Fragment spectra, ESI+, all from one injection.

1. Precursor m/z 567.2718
{"ions": [[115.0869,20],[130.0652,999,"C9H8N+"],[132.0809,78,"C9H10N+"],[153.0658,21],[159.0916,24],[170.0600,118,"C11H8NO+"],[284.1393,831,"C16H18N3O2+"]]}
Assignment: Ion formula C32H35N6O4+; adduct and structure open. Class: Carboxylic acids and derivatives. Retention time: 238 s.

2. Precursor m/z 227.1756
{"ions": [[86.0606,38],[86.0970,999,"C5H12N+"],[90.9771,105],[98.0968,29],[114.0915,116,"C6H12NO+"],[154.1589,279,"C10H20N+ loss of C2H3NO2"],[182.1539,222,"C11H20NO+ loss of CH3NO"],[199.1804,244,"C11H23N2O+ loss of CO"],[209.1162,29],[227.1751,619,"C12H23N2O2+ precursor"]]}
Assignment: Ion C12H23N2O2+, likely [M+H]+ of C12H22N2O2; structure open. Class: Carboxylic acids and derivatives. Retention time: 259 s.
Chance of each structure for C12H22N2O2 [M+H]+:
- Cyclo(L-leucyl-leucyl), CC(C)CC1NC(=O)C(CC(C)C)NC1=O (0.51)
- Cyclo-(Leu-Ile), CCC(C)C1N=C(O)C(CC(C)C)N=C1O (0.04)
- other (0.45)

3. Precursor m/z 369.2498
{"ions": [[84.0813,24],[85.0653,47,"C5H9O+"],[94.0655,193,"C6H8N+"],[95.0496,70,"C6H7O+"],[97.0653,46,"C6H9O+"],[102.0918,37],[111.0919,200,"C6H11N2+"],[112.0759,712,"C6H10NO+"],[113.0598,35],[114.0915,87,"C6H12NO+"],[126.0915,41,"C7H12NO+"],[129.1023,227,"C6H13N2O+"],[137.0709,282,"C7H9N2O+"],[138.0549,29],[154.0974,999,"C7H12N3O+"],[155.0813,239,"C7H11N2O2+"],[172.1078,172,"C7H14N3O2+"],[178.1222,91,"C11H16NO+"],[190.1224,106,"C12H16NO+"],[195.1491,217,"C11H19N2O+"],[196.1330,199,"C11H18NO2+"],[207.1491,252,"C12H19N2O+"],[208.1333,215,"C12H18NO2+"],[213.1597,709,"C11H21N2O2+"],[220.1446,37],[225.1596,503,"C12H21N2O2+"],[232.1445,50],[238.1548,201,"C12H20N3O2+"],[239.1390,446,"C12H19N2O3+"],[250.1547,266,"C13H20N3O2+"],[251.1390,260,"C13H19N2O3+"],[253.9987,34],[256.1653,669,"C12H22N3O3+"],[268.1654,324,"C13H22N3O3+"],[291.2063,339,"C17H27N2O2+ loss of CH6N2O2"],[309.2169,995,"C17H29N2O3+ loss of CH4N2O"]]}
Assignment: Formula only (level 4): C18H32N4O4, [M+H]+. Retention time: 255 s.

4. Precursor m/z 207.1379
{"ions": [[79.0548,61,"C6H7+"],[81.0705,126,"C6H9+"],[83.0860,25],[91.0547,95,"C7H7+"],[93.0704,104,"C7H9+"],[95.0496,21],[95.0860,132,"C7H11+"],[97.0289,21],[105.0702,255,"C8H9+"],[107.0495,54,"C7H7O+"],[107.0859,106,"C8H11+"],[109.0288,53,"C6H5O2+ loss of C7H14"],[109.1015,155,"C8H13+ loss of C5H6O2"],[119.0493,135,"C8H7O+ loss of C5H12O"],[119.0857,374,"C9H11+ loss of C4H8O2"],[121.0651,24],[121.1014,108,"C9H13+ loss of C4H6O2"],[123.1170,41,"C9H15+ loss of C4H4O2"],[125.0597,28],[133.0649,133,"C9H9O+ loss of C4H10O"],[133.1012,176,"C10H13+ loss of C3H6O2"],[135.1168,29],[137.0598,51,"C8H9O2+ loss of C5H10"],[139.0754,42,"C8H11O2+ loss of C5H8"],[145.1013,26],[147.0805,82,"C10H11O+ loss of C3H8O"],[147.1168,119,"C11H15+ loss of C2H4O2"],[151.0753,79,"C9H11O2+ loss of C4H8"],[161.0969,23],[161.1324,999,"C12H17+ loss of CH2O2"],[163.1480,43,"C12H19+ loss of CO2"],[165.0906,28],[171.1168,32],[179.1430,102,"C12H19O+ loss of CO"],[189.1272,126,"C13H17O+ loss of H2O"],[207.1379,190,"C13H19O2+ precursor"]]}
Assignment: Ion formula C13H19O2+; adduct and structure open. Retention time: 236 s.

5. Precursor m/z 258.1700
{"ions": [[79.0547,26],[81.0340,25],[81.0704,64,"C6H9+"],[85.0653,27],[93.0703,44,"C7H9+"],[95.0859,52,"C7H11+"],[97.0288,44,"C5H5O2+"],[101.0236,66,"C4H5O3+"],[105.0701,49,"C8H9+"],[107.0494,33],[107.0858,55,"C8H11+"],[109.0650,31],[111.0443,29],[111.0806,31],[117.0700,25],[119.0856,78,"C9H11+"],[121.0649,35],[121.1012,48,"C9H13+"],[123.0805,59,"C8H11O+"],[123.1169,134,"C9H15+"],[133.0647,71,"C9H9O+"],[133.1011,41,"C10H13+"],[135.1167,126,"C10H15+"],[145.1010,145,"C11H13+"],[149.1323,29],[151.0752,39],[159.1167,100,"C12H15+ loss of CH9NO4"],[163.1116,419,"C11H15O+ loss of C2H9NO3"],[169.1008,22],[177.1272,110,"C12H17O+ loss of CH7NO3"],[181.1221,265,"C11H17O2+ loss of C2H7NO2"],[187.1115,86,"C13H15O+ loss of H9NO3"],[195.1378,55,"C12H19O2+ loss of CH5NO2"],[205.1221,248,"C13H17O2+ loss of 2 H2O + NH3"],[223.1326,999,"C13H19O3+ loss of H2O + NH3"],[241.1431,234,"C13H21O4+ loss of NH3"]]}
Assignment: Ion C13H24NO4+, likely [M+NH4]+ of C13H20O4; structure open. Retention time: 260 s.

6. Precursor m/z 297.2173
{"ions": [[82.0656,25],[84.0814,31],[85.0653,101,"C5H9O+"],[94.0656,163,"C6H8N+"],[95.0497,54,"C6H7O+"],[102.0917,37],[111.0920,156,"C6H11N2+"],[112.0760,546,"C6H10NO+"],[129.1023,98,"C6H13N2O+"],[178.1226,247,"C11H16NO+"],[195.1492,392,"C11H19N2O+"],[196.1331,301,"C11H18NO2+"],[213.1597,999,"C11H21N2O2+ loss of C5H8O"],[279.2065,406,"C16H27N2O2+ loss of H2O"],[297.2172,258,"C16H29N2O3+ precursor"]]}
Assignment: Ion formula C16H29N2O3+; adduct and structure open. Retention time: 255 s.

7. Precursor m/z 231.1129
{"ions": [[86.0606,450,"C4H8NO+"],[105.0703,21],[114.0552,999,"C5H8NO2+"],[118.0653,396,"C8H8N+"],[130.0652,303,"C9H8N+"],[144.0805,25],[157.0760,338,"C10H9N2+ loss of C3H6O2"],[158.0600,337,"C10H8NO+ loss of C3H7NO"],[175.0865,712,"C10H11N2O+ loss of C3H4O"],[185.1073,81,"C12H13N2+ loss of CH2O2"],[213.1021,83,"C13H13N2O+ loss of H2O"],[216.0893,35],[231.1128,268,"C13H15N2O2+ precursor"]]}
Assignment: Ion formula C13H15N2O2+; adduct and structure open. Class: Indoles and derivatives. Retention time: 252 s.

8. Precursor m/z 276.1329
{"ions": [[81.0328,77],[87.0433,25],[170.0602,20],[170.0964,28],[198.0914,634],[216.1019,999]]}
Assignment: No confident match or formula. Retention time: 247 s.

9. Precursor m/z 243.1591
{"ions": [[79.0548,95,"C6H7+"],[81.0704,143,"C6H9+"],[83.0496,51,"C5H7O+"],[91.0546,70,"C7H7+"],[93.0703,96,"C7H9+"],[95.0859,172,"C7H11+"],[105.0702,184,"C8H9+"],[107.0494,116,"C7H7O+"],[107.0858,185,"C8H11+"],[109.0650,82,"C7H9O+"],[109.1014,147,"C8H13+"],[119.0493,101,"C8H7O+"],[119.0856,256,"C9H11+"],[121.1012,102,"C9H13+"],[123.1169,47,"C9H15+"],[125.0597,47,"C7H9O2+"],[133.0647,236,"C9H9O+"],[133.1011,120,"C10H13+"],[135.1167,59,"C10H15+"],[137.0596,191],[139.0751,55,"C8H11O2+"],[147.0803,87,"C10H11O+ loss of C3H12O3"],[147.1166,137,"C11H15+ loss of C2H8O4"],[151.0752,132],[155.0702,44,"C8H11O3+ loss of C5H12O"],[161.1323,999,"C12H17+ loss of CH6O4"],[163.1478,42,"C12H19+ loss of CH4O4"],[165.1272,51,"C11H17O+ loss of C2H6O3"],[171.1167,49,"C13H15+ loss of H8O4"],[172.0867,116],[179.1429,138,"C12H19O+ loss of CH2O2 + H2O"],[189.1272,204,"C13H17O+ loss of 3 H2O"],[197.1534,154,"C12H21O2+ loss of CH2O2"],[207.1377,199,"C13H19O2+ loss of 2 H2O"],[216.0766,102],[225.1482,273,"C13H21O3+ loss of H2O"]]}
Assignment: Ion formula C13H23O4+; adduct and structure open. Retention time: 246 s.

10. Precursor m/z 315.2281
{"ions": [[85.0653,74,"C5H9O+"],[94.0656,126,"C6H8N+"],[95.0495,38],[102.0917,24],[111.0919,95,"C6H11N2+"],[112.0759,454,"C6H10NO+"],[129.1023,76,"C6H13N2O+"],[178.1226,189],[195.1491,397,"C11H19N2O+"],[196.1331,267,"C11H18NO2+"],[213.1596,999,"C11H21N2O2+"],[279.2065,395,"C16H27N2O2+ loss of 2 H2O"],[297.2171,470,"C16H29N2O3+ loss of H2O"]]}
Assignment: Ion C16H31N2O4+, likely [M+H]+ of C16H30N2O4; structure open. Retention time: 250 s.
Chance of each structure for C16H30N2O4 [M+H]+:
- CC(C)CC(=O)NCC1CCC(NC(=O)CC(C)C)C(O)O1 (0.15)
- other (0.85)

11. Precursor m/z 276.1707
{"ions": [[86.0606,249,"C4H8NO+"],[114.0552,999,"C5H8NO2+"],[118.0653,127,"C8H8N+"],[130.0651,87,"C9H8N+"],[157.0760,99,"C10H9N2+"],[158.0600,122,"C10H8NO+"],[175.0865,436,"C10H11N2O+"],[185.1071,41,"C12H13N2+ loss of C3H9NO2"],[213.1021,59,"C13H13N2O+ loss of C2H9NO"],[231.1126,507,"C13H15N2O2+ loss of C2H7N"]]}
Assignment: Best ion formula, uncertain: C15H22N3O2+. Retention time: 255 s.

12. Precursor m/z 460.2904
{"ions": [[87.0446,999,"C4H7O2+"],[93.0703,27],[95.0859,21],[121.0649,24],[130.0863,60,"C6H12NO2+"],[149.1324,31],[174.1125,63,"C8H16NO3+"],[191.1432,24],[209.1534,22],[216.1229,475,"C10H18NO4+"],[253.1796,80,"C15H25O3+"],[271.1902,30],[340.2476,22],[382.2583,23],[400.2690,109,"C21H38NO6+ loss of C2H4O2"],[442.2796,63,"C23H40NO7+ loss of H2O"],[460.2901,332,"C23H42NO8+ precursor"]]}
Assignment: Ion formula C23H42NO8+; adduct and structure open. Retention time: 256 s.

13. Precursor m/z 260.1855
{"ions": [[79.0548,63,"C6H7+"],[81.0704,167,"C6H9+"],[91.0547,57,"C7H7+"],[93.0704,99,"C7H9+"],[95.0496,52,"C6H7O+"],[95.0859,154,"C7H11+"],[105.0702,160,"C8H9+"],[107.0494,41,"C7H7O+"],[107.0858,252,"C8H11+"],[109.1015,127,"C8H13+"],[119.0492,45,"C8H7O+"],[119.0857,194,"C9H11+"],[121.1013,119,"C9H13+"],[125.0597,53,"C7H9O2+"],[133.0648,92,"C9H9O+"],[133.1012,124,"C10H13+"],[135.1168,105,"C10H15+"],[137.0596,95,"C8H9O2+"],[139.0754,64,"C8H11O2+"],[145.1010,53,"C11H13+"],[147.0806,45,"C10H11O+"],[147.1167,112,"C11H15+"],[149.1325,127,"C11H17+"],[151.0753,117],[161.1324,999,"C12H17+ loss of CH9NO4"],[163.1116,39],[163.1478,47,"C12H19+ loss of CH7NO4"],[171.1168,102,"C13H15+ loss of H11NO4"],[177.1273,183,"C12H17O+ loss of CH9NO3"],[179.1431,104,"C12H19O+ loss of CH7NO3"],[189.1273,173,"C13H17O+ loss of H9NO3"],[195.1379,320,"C12H19O2+ loss of CH7NO2"],[197.1535,80,"C12H21O2+ loss of CH5NO2"],[207.1379,340,"C13H19O2+ loss of 2 H2O + NH3"],[225.1484,817,"C13H21O3+ loss of H2O + NH3"],[243.1589,153,"C13H23O4+ loss of NH3"]]}
Assignment: Ion formula C13H26NO4+; adduct and structure open. Retention time: 257 s.

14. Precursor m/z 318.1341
{"ions": [[118.0654,131,"C8H8N+"],[130.0652,656,"C9H8N+"],[144.0807,212,"C10H10N+"],[153.0547,25],[154.0653,22],[156.0809,30],[160.0760,30],[168.0807,41,"C12H10N+"],[172.0756,476,"C11H10NO+"],[180.0806,42,"C13H10N+"],[182.0968,28],[184.0757,78,"C12H10NO+"],[190.0862,999,"C11H12NO2+"],[194.0965,29],[196.0752,41,"C13H10NO+"],[198.0918,33],[206.0967,23],[208.0759,35],[208.1120,20],[210.0907,46,"C14H12NO+"],[214.0863,60,"C13H12NO2+"],[222.0908,55,"C15H12NO+ loss of C2H8O4"],[224.1073,25],[236.1067,31],[240.1018,35],[252.1011,37],[264.1019,31],[270.1117,25],[282.1125,58,"C17H16NO3+ loss of 2 H2O"],[300.1222,112,"C17H18NO4+ loss of H2O"],[318.1313,190,"C17H20NO5+ precursor"]]}
Assignment: Ion C17H20NO5+, likely [M+H]+ of C17H19NO5; structure open. Retention time: 252 s.

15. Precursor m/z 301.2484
{"ions": [[81.0705,55,"C6H9+"],[85.0653,36],[98.0968,414,"C6H12N+"],[102.0917,26],[114.0916,36],[116.1072,301,"C6H14NO+"],[182.1540,321,"C11H20NO+"],[199.1804,125,"C11H23N2O+"],[200.1644,80,"C11H22NO2+"],[217.1910,210,"C11H25N2O2+ loss of C5H8O"],[283.2379,999,"C16H31N2O2+ loss of H2O"],[301.2485,197,"C16H33N2O3+ precursor"]]}
Assignment: Ion C16H33N2O3+, likely [M+H]+ of C16H32N2O3; structure open. Retention time: 256 s.

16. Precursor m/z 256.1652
{"ions": [[83.0499,34],[84.0562,94,"C3H6N3+"],[85.0654,72,"C5H9O+"],[90.9773,139],[94.0656,126,"C6H8N+"],[95.0496,75,"C6H7O+"],[102.0918,56,"C5H12NO+"],[109.0287,49,"C6H5O2+"],[111.0443,44,"C6H7O2+"],[111.0920,228,"C6H11N2+"],[112.0760,562,"C6H10NO+"],[128.0264,58],[129.1024,280,"C6H13N2O+"],[130.0657,35],[137.0710,353,"C7H9N2O+"],[138.0549,35],[153.0548,37],[154.0975,999,"C7H12N3O+"],[155.0815,293,"C7H11N2O2+"],[161.1328,33],[172.1080,217,"C7H14N3O2+ loss of C5H8O"],[174.0898,73],[175.0507,49],[175.0978,371],[195.1497,31],[196.1329,141,"C11H18NO2+ loss of CH4N2O"],[207.0761,58],[209.0588,471],[210.0668,73],[212.0581,73],[213.1598,223,"C11H21N2O2+ loss of HNCO"],[220.1446,58,"C12H18N3O+ loss of 2 H2O"],[238.0535,140],[238.1555,171,"C12H20N3O2+ loss of H2O"],[239.1392,472,"C12H19N2O3+ loss of NH3"],[256.1660,398,"C12H22N3O3+ precursor"]]}
Assignment: Best ion formula, uncertain: C12H22N3O3+. Retention time: 236 s.

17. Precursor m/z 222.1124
{"ions": [[87.0446,38],[93.0704,30],[95.0860,52,"C7H11+"],[107.0858,24],[121.0649,999,"C8H9O+"],[121.1010,27],[135.1169,35],[138.0914,34],[145.1011,38],[146.0597,26],[149.1072,22],[163.0752,259,"C10H11O2+ loss of C2H5NO"],[163.1116,77,"C11H15O+ loss of CHNO2"],[180.1018,484,"C10H14NO2+ loss of C2H2O"],[181.1222,40],[222.1122,226,"C12H16NO3+ precursor"]]}
Assignment: Ion C12H16NO3+, likely [M+H]+ of C12H15NO3; structure open. Retention time: 245 s.
Chance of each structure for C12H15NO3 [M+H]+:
- N,O-Diacetyltyramine, CC(=O)NCCc1ccc(OC(C)=O)cc1 (0.43)
- other (0.57)

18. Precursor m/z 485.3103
{"ions": [[79.0549,39],[81.0704,69,"C6H9+"],[83.0861,29],[91.0547,37],[93.0703,46,"C7H9+"],[95.0861,84,"C7H11+"],[101.0240,40,"C4H5O3+"],[105.0702,98,"C8H9+"],[107.0496,67,"C7H7O+"],[107.0859,87,"C8H11+"],[109.1014,60,"C8H13+"],[119.0493,32],[119.0858,121,"C9H11+"],[121.1015,51,"C9H13+"],[123.0807,37],[123.1170,30],[133.0649,135,"C9H9O+"],[133.1009,61,"C10H13+"],[135.1169,28],[137.0598,119,"C8H9O2+"],[139.0755,29],[147.1169,89,"C11H15+"],[151.0753,172,"C9H11O2+"],[161.1325,999,"C12H17+"],[163.1118,31],[163.1483,66,"C12H19+"],[165.1278,37],[169.0859,174,"C9H13O3+"],[171.1170,30],[179.1431,144,"C12H19O+"],[181.1223,58,"C11H17O2+"],[189.1274,190,"C13H17O+"],[197.1537,116,"C12H21O2+"],[207.1379,531,"C13H19O2+"],[225.1484,633,"C13H21O3+"],[243.1594,321,"C13H23O4+"]]}
Assignment: Ion formula C26H45O8+; adduct and structure open. Retention time: 239 s.

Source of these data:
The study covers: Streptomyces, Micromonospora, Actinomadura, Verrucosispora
Acquired on: Q Exactive
Time: 7 days
Method: Q Exactive, C18, positive mode
Extract: ethyl acetate
Medium: medium A1
Strain: PTE-036
Material: bacterial culture crude extract
Dataset: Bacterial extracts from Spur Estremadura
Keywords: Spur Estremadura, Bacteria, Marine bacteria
